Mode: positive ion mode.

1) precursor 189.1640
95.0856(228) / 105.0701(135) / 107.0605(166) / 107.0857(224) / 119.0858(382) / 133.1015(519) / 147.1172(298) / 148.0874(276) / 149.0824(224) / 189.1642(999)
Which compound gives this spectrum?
The ion is C14H21+. It comes off at 7.0 min.
Fragment ions: 189.1642: C14H21+ (precursor); 147.1172: C11H15+; 133.1015: C10H13+; 119.0858: C9H11+; 107.0857: C8H11+; 105.0701: C8H9+; 95.0856: C7H11+

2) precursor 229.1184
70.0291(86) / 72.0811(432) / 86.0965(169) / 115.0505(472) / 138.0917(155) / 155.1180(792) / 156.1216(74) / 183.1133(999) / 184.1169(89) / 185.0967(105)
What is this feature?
C10H17N2O4+; most likely C10H16N2O4 as [M+H]+. No structure assigned. Likely class: Carboxylic acids and derivatives. It comes off at 1.2 min.
Fragment ions: 183.1133: C9H15N2O2+; 155.1180: C8H15N2O+; 138.0917: C8H12NO+; 115.0505: C4H7N2O2+; 86.0965: C5H12N+; 72.0811: C4H10N+; 70.0291: C3H4NO+

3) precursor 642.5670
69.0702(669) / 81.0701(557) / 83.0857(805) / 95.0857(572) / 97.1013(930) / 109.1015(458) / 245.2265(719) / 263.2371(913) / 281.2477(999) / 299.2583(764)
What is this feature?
Best ion formula, uncertain: C38H76NO6+. It comes off at 7.6 min.
Fragment ions: 299.2583: C18H35O3+; 281.2477: C18H33O2+; 263.2371: C18H31O+; 245.2265: C18H29+; 109.1015: C8H13+; 97.1013: C7H13+; 95.0857: C7H11+; 83.0857: C6H11+; 81.0701: C6H9+; 69.0702: C5H9+

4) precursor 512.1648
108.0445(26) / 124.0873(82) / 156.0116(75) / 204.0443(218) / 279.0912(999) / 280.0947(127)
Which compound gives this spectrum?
Unassigned. It comes off at 2.3 min.

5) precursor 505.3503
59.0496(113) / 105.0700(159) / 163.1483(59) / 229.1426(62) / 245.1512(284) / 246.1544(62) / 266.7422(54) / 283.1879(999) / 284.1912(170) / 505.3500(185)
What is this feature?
C28H50NaO6+; most likely C28H50O6 as [M+Na]+. No structure assigned. Another ion of the same compound would help confirm this. It comes off at 6.0 min.
Fragment ions: 505.3500: C28H50NaO6+ (precursor); 283.1879: C14H28NaO4+; 245.1512: C14H22NaO2+; 163.1483: C12H19+; 105.0700: C8H9+; 59.0496: C3H7O+

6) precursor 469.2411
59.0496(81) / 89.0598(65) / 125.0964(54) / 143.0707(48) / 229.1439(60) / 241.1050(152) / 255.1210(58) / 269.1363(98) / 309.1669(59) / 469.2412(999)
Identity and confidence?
C22H38NaO9+; most likely C22H38O9 as [M+Na]+. No structure assigned. It comes off at 4.3 min.
Fragment ions: 469.2412: C22H38NaO9+ (precursor); 309.1669: C15H26NaO5+; 269.1363: C12H22NaO5+; 255.1210: C11H20NaO5+; 241.1050: C10H18NaO5+; 229.1439: C12H21O4+; 143.0707: C7H11O3+; 125.0964: C8H13O+; 89.0598: C4H9O2+; 59.0496: C3H7O+

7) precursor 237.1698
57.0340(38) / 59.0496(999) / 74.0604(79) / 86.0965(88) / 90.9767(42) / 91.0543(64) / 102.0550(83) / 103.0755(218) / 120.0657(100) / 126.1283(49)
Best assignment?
C11H25O5+; most likely C11H24O5 as [M+H]+. No structure assigned. It comes off at 2.4 min.
Possible structures for C11H24O5 [M+H]+ (probability): 9% COCCOCCCOCCOCCOC (in silico); 6% 1-[1-[2-(2-methoxyethoxy)ethoxy]propan-2-yloxy]propan-2-ol, COCCOCCOCC(C)OCC(C)O; 5% COCCOCCOCC(C)OCCOC (in silico); 4% 2-[2-[2-(2-methoxyethoxy)ethoxy]propoxy]propan-1-ol, COCCOCCOC(C)COC(C)CO; 76% other
Fragment ions: 103.0755: C5H11O2+; 91.0543: C7H7+; 59.0496: C3H7O+

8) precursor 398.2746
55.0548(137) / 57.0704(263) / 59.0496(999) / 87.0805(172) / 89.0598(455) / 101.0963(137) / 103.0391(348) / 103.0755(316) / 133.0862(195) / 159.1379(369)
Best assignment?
C18H40NO8+; most likely C18H36O8 as [M+NH4]+. No structure assigned. Likely class: Carboxylic acids and derivatives. It comes off at 3.9 min.
Fragment ions: 159.1379: C9H19O2+; 133.0862: C6H13O3+; 103.0755: C5H11O2+; 103.0391: C4H7O3+; 101.0963: C6H13O+; 89.0598: C4H9O2+; 87.0805: C5H11O+; 59.0496: C3H7O+; 57.0704: C4H9+; 55.0548: C4H7+

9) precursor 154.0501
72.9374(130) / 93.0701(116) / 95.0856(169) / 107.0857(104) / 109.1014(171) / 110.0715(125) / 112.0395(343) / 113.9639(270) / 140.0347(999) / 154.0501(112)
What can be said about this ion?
C7H8NO3+; most likely C7H7NO3 as [M+H]+. No structure assigned. It comes off at 1.7 min.
Fragment ions: 154.0501: C7H8NO3+ (precursor); 140.0347: C6H6NO3+; 112.0395: C5H6NO2+

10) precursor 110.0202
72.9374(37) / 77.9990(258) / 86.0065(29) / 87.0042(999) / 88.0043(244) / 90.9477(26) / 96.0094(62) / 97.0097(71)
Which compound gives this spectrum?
No confident match or formula. It comes off at 5.4 min.

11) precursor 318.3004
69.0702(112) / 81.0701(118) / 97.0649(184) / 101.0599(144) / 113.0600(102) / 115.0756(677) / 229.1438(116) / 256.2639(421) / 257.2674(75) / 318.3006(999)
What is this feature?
Best ion formula, uncertain: C18H40NO3+. It comes off at 4.4 min.
Fragment ions: 318.3006: C18H40NO3+ (precursor); 256.2639: C16H34NO+; 115.0756: C6H11O2+; 113.0600: C6H9O2+; 101.0599: C5H9O2+; 97.0649: C6H9O+; 81.0701: C6H9+; 69.0702: C5H9+

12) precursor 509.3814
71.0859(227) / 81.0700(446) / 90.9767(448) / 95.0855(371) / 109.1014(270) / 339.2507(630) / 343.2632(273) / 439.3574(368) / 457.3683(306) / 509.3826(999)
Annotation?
C28H54NaO6+; most likely C28H54O6 as [M+Na]+. No structure assigned. Another ion of the same compound would help confirm this. It comes off at 6.5 min.
Fragment ions: 509.3826: C28H54NaO6+ (precursor); 339.2507: C18H36NaO4+; 109.1014: C8H13+; 95.0855: C7H11+; 81.0700: C6H9+; 71.0859: C5H11+

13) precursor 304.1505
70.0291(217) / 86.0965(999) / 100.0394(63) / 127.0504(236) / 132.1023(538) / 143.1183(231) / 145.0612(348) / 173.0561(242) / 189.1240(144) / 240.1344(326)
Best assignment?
C12H22N3O6+; most likely C12H21N3O6 as [M+H]+. No structure assigned. It comes off at 0.9 min.
Possible structures for C12H21N3O6 [M+H]+ (probability): 16% Asp-Gly-Leu, CC(C)CC(NC(=O)CNC(=O)C(N)CC(=O)O)C(=O)O; 9% Asp-Gly-Ile, CCC(C)C(NC(=O)CNC(=O)C(N)CC(=O)O)C(=O)O; 75% other
Fragment ions: 240.1344: C11H18N3O3+; 189.1240: C8H17N2O3+; 173.0561: C6H9N2O4+; 145.0612: C5H9N2O3+; 143.1183: C7H15N2O+; 132.1023: C6H14NO2+; 127.0504: C5H7N2O2+; 100.0394: C4H6NO2+; 86.0965: C5H12N+; 70.0291: C3H4NO+

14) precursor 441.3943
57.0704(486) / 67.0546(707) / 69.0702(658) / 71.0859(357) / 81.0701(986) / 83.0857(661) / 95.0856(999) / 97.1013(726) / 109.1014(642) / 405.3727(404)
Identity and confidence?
C27H53O4+; most likely C27H52O4 as [M+H]+. No structure assigned. It comes off at 7.0 min.
Fragment ions: 405.3727: C27H49O2+; 109.1014: C8H13+; 97.1013: C7H13+; 95.0856: C7H11+; 83.0857: C6H11+; 81.0701: C6H9+; 71.0859: C5H11+; 69.0702: C5H9+; 67.0546: C5H7+; 57.0704: C4H9+

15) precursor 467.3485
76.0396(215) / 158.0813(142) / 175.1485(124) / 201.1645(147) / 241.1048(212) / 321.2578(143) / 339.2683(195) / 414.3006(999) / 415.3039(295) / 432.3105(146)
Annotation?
Tentative: Glycoursodeoxycholic acid (C26H43NO5, [M+NH4]+), CC(CCC(=O)NCC(=O)O)C1CCC2C3C(O)CC4CC(O)CCC4(C)C3CCC12C, or a close isomer. It comes off at 4.3 min.
Fragment ions: 432.3105: C26H42NO4+; 414.3006: C26H40NO3+; 339.2683: C24H35O+; 321.2578: C24H33+; 201.1645: C15H21+; 175.1485: C13H19+; 158.0813: C7H12NO3+; 76.0396: C2H6NO2+

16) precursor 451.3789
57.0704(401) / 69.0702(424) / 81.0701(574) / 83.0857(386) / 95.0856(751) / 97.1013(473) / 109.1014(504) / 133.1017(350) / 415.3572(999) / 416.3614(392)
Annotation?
The ion is C28H51O4+. It comes off at 6.9 min.
Fragment ions: 415.3572: C28H47O2+; 133.1017: C10H13+; 109.1014: C8H13+; 97.1013: C7H13+; 95.0856: C7H11+; 83.0857: C6H11+; 81.0701: C6H9+; 69.0702: C5H9+; 57.0704: C4H9+

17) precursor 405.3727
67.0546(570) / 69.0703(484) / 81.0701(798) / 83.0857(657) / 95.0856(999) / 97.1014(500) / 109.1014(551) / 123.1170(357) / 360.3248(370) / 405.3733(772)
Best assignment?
The ion is C27H49O2+. Possibly an in-source product of scan 14. It comes off at 7.0 min.
Fragment ions: 405.3733: C27H49O2+ (precursor); 123.1170: C9H15+; 109.1014: C8H13+; 97.1014: C7H13+; 95.0856: C7H11+; 83.0857: C6H11+; 81.0701: C6H9+; 69.0703: C5H9+; 67.0546: C5H7+

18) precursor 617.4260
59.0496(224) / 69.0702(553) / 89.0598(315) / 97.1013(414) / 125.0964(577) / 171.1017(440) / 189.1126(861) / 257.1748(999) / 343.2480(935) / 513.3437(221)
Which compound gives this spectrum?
C33H61O10+; most likely C33H60O10 as [M+H]+. No structure assigned. It comes off at 6.0 min.
Fragment ions: 513.3437: C28H49O8+; 343.2480: C19H35O5+; 257.1748: C14H25O4+; 189.1126: C9H17O4+; 171.1017: C9H15O3+; 125.0964: C8H13O+; 97.1013: C7H13+; 89.0598: C4H9O2+; 69.0702: C5H9+; 59.0496: C3H7O+

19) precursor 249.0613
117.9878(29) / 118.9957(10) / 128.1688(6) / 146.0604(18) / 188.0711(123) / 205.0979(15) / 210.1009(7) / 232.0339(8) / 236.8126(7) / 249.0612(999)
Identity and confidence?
No confident match or formula. It comes off at 1.1 min.

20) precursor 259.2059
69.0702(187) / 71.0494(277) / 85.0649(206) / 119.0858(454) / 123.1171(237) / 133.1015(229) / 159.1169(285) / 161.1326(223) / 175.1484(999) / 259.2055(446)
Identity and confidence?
The ion is C18H27O+. Likely class: Prenol lipids. It comes off at 6.4 min.
Fragment ions: 259.2055: C18H27O+ (precursor); 175.1484: C13H19+; 161.1326: C12H17+; 159.1169: C12H15+; 133.1015: C10H13+; 123.1171: C9H15+; 119.0858: C9H11+; 85.0649: C5H9O+; 71.0494: C4H7O+; 69.0702: C5H9+

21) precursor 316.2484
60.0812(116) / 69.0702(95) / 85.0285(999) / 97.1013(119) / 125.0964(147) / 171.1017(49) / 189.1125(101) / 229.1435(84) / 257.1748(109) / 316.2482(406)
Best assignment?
[M+H]+ of CAR 10:0, C17H33NO4 (rule-based lipid annotation). It comes off at 4.1 min.
Fragment ions: 316.2482: C17H34NO4+ (precursor); 257.1748: C14H25O4+; 229.1435: C12H21O4+; 189.1125: C9H17O4+; 171.1017: C9H15O3+; 125.0964: C8H13O+; 97.1013: C7H13+; 85.0285: C4H5O2+; 69.0702: C5H9+; 60.0812: C3H10N+

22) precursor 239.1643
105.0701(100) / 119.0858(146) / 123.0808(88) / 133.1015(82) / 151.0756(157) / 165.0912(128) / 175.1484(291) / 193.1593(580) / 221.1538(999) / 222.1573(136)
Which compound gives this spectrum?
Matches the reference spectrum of 3,4-Dimethyl-5-pentyl-2-furanpropanoic acid. Formula C14H22O3, ion [M+H]+, structure CCCCCc1oc(CCC(=O)O)c(C)c1C. Stereochemistry is not determined. It comes off at 4.2 min.
Fragment ions: 221.1538: C14H21O2+; 193.1593: C13H21O+; 175.1484: C13H19+; 165.0912: C10H13O2+; 151.0756: C9H11O2+; 133.1015: C10H13+; 123.0808: C8H11O+; 119.0858: C9H11+; 105.0701: C8H9+

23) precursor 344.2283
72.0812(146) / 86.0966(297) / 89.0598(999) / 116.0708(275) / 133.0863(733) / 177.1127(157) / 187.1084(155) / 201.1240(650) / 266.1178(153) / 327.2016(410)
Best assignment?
The ion is C14H34NO8+. Likely class: Organooxygen compounds. It comes off at 2.2 min.
Fragment ions: 327.2016: C14H31O8+; 177.1127: C8H17O4+; 133.0863: C6H13O3+; 89.0598: C4H9O2+

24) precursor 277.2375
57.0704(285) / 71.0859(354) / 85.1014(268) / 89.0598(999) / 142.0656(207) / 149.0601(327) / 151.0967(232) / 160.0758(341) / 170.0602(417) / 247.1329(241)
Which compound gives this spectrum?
C15H33O4+; most likely C15H32O4 as [M+H]+. No structure assigned. Likely class: Organooxygen compounds. It comes off at 5.0 min.
Possible structures for C15H32O4 [M+H]+ (probability): 43% 2-[2-(2-nonoxyethoxy)ethoxy]ethanol, CCCCCCCCCOCCOCCOCCO; 57% other
Fragment ions: 151.0967: C6H15O4+; 85.1014: C6H13+; 71.0859: C5H11+; 57.0704: C4H9+

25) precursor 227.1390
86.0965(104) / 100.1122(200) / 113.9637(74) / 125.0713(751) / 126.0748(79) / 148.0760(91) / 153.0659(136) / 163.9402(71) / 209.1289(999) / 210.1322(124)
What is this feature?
C11H19N2O3+; most likely C11H18N2O3 as [M+H]+. No structure assigned. It comes off at 1.3 min.
Fragment ions: 209.1289: C11H17N2O2+; 153.0659: C7H9N2O2+; 148.0760: C9H10NO+; 125.0713: C6H9N2O+; 100.1122: C6H14N+; 86.0965: C5H12N+

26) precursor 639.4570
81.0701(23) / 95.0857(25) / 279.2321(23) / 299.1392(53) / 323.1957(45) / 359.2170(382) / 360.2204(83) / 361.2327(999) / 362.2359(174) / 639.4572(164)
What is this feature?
Not annotated. It comes off at 7.3 min.

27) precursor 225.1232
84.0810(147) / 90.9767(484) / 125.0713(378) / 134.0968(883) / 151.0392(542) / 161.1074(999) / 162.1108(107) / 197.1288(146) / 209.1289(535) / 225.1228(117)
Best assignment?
The ion is C11H17N2O3+. It comes off at 1.4 min.
Possible structures for C11H16N2O3 [M+H]+ (probability): 10% 2-amino-6-(2-formylpyrrol-1-yl)hexanoic acid, NC(CCCCn1cccc1C=O)C(=O)O; 90% other
Fragment ions: 225.1228: C11H17N2O3+ (precursor); 197.1288: C10H17N2O2+; 161.1074: C10H13N2+; 151.0392: C8H7O3+; 134.0968: C9H12N+; 125.0713: C6H9N2O+; 84.0810: C5H10N+

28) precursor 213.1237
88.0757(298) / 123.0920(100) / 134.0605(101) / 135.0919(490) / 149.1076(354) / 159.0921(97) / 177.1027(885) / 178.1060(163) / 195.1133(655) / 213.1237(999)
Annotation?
C10H17N2O3+; most likely C10H16N2O3 as [M+H]+. No structure assigned. It comes off at 0.9 min.
Possible structures for C10H16N2O3 [M+H]+ (probability): 8% Cc1cnc(C)c(CC(O)C(O)CO)n1 (in silico); 7% 4-(5,6-dimethylpyrazin-2-yl)butane-1,2,3-triol, Cc1ncc(CC(O)C(O)CO)nc1C; 4% Cc1cnc(CC(O)C(O)CO)c(C)n1 (in silico); 81% other
Fragment ions: 213.1237: C10H17N2O3+ (precursor); 195.1133: C10H15N2O2+; 177.1027: C10H13N2O+; 159.0921: C10H11N2+; 149.1076: C9H13N2+; 135.0919: C8H11N2+; 134.0605: C8H8NO+; 123.0920: C7H11N2+; 88.0757: C4H10NO+

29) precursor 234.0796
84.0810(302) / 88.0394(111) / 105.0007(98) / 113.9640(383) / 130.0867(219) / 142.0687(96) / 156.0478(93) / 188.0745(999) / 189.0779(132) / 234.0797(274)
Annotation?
C9H16NO4S+; most likely C9H15NO4S as [M+H]+. No structure assigned. It comes off at 0.9 min.
Possible structures for C9H15NO4S [M+H]+ (probability): 16% CC(C)CC1(C(=O)O)NC(C(=O)O)CS1 (in silico); 84% other
Fragment ions: 234.0797: C9H16NO4S+ (precursor); 188.0745: C8H14NO2S+; 156.0478: C7H10NOS+; 142.0687: C7H12NS+; 130.0867: C6H12NO2+; 113.9640: C3NO2S+; 105.0007: C3H5O2S+; 88.0394: C3H6NO2+; 84.0810: C5H10N+

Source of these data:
Organism or sample type: Homo sapiens
Instrument: Q Exactive
Study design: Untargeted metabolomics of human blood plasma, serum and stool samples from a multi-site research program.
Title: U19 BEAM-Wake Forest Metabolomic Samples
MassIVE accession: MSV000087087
